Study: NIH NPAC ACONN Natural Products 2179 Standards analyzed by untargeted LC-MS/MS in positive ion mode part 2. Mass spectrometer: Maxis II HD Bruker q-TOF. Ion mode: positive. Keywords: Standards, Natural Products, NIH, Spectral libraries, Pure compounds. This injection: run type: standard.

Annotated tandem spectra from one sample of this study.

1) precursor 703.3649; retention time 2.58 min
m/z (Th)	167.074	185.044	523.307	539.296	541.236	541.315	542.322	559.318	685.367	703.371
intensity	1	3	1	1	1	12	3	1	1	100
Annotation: Likely formula C36H56O12 ([M+Na]+, ion C36H56NaO12+). (p = 0.98)

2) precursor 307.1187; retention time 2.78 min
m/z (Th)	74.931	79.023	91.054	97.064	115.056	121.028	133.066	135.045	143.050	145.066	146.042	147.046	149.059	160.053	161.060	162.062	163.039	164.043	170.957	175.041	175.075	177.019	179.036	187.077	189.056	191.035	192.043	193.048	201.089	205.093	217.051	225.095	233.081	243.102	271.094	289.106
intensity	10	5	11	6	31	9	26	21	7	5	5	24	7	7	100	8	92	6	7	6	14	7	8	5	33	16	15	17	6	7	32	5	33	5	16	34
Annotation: Likely formula C16H18O6 ([M+H]+, ion C16H19O6+). (p = 0.92)

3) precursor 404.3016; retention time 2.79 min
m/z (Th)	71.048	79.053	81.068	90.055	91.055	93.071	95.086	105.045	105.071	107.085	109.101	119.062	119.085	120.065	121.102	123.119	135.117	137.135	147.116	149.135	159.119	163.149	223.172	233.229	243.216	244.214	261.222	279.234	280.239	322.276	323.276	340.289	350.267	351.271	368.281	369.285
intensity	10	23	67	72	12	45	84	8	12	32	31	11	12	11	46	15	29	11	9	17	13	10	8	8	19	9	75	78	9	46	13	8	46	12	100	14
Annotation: Likely formula C21H41NO6 ([M+H]+, ion C21H42NO6+). Class: Carboxylic acids and derivatives. (p = 0.96)

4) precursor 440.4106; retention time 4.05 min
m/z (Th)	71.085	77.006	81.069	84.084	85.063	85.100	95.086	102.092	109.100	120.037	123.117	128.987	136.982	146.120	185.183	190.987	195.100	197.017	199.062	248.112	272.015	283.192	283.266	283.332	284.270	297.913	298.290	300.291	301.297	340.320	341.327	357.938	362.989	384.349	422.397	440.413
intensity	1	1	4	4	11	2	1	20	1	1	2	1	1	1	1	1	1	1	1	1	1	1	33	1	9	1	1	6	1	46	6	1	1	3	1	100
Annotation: Likely formula C27H53NO3 ([M+H]+, ion C27H54NO3+). (p = 0.93).
Ranked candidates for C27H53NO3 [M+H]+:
  CCCCCCCCCCCCCCCC(=O)OCCN1C(C)(C)CC(O)CC1(C)C (in silico) (0.20)
  something else (0.80)

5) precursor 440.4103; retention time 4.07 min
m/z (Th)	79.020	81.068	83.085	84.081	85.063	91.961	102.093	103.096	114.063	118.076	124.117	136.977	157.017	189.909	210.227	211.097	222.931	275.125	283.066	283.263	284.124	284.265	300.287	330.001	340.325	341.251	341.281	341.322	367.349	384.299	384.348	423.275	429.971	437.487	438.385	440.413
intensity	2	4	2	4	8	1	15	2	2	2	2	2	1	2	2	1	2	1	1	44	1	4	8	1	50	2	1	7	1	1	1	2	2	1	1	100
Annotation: Likely formula C27H53NO3 ([M+H]+, ion C27H54NO3+). (p = 0.93).
Ranked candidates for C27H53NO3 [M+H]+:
  CCCCCCCCCCCCCCCC(=O)OCCN1C(C)(C)CC(O)CC1(C)C (in silico) (0.20)
  something else (0.80)

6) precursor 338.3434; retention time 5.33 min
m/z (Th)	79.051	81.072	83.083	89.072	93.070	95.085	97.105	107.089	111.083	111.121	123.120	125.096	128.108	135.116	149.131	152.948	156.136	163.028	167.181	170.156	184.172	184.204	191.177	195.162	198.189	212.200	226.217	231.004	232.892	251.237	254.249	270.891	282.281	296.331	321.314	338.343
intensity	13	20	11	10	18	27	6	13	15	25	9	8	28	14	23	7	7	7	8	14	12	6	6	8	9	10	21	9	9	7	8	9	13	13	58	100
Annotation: Ion formula C22H44NO+; adduct and structure open. (p = 0.97)
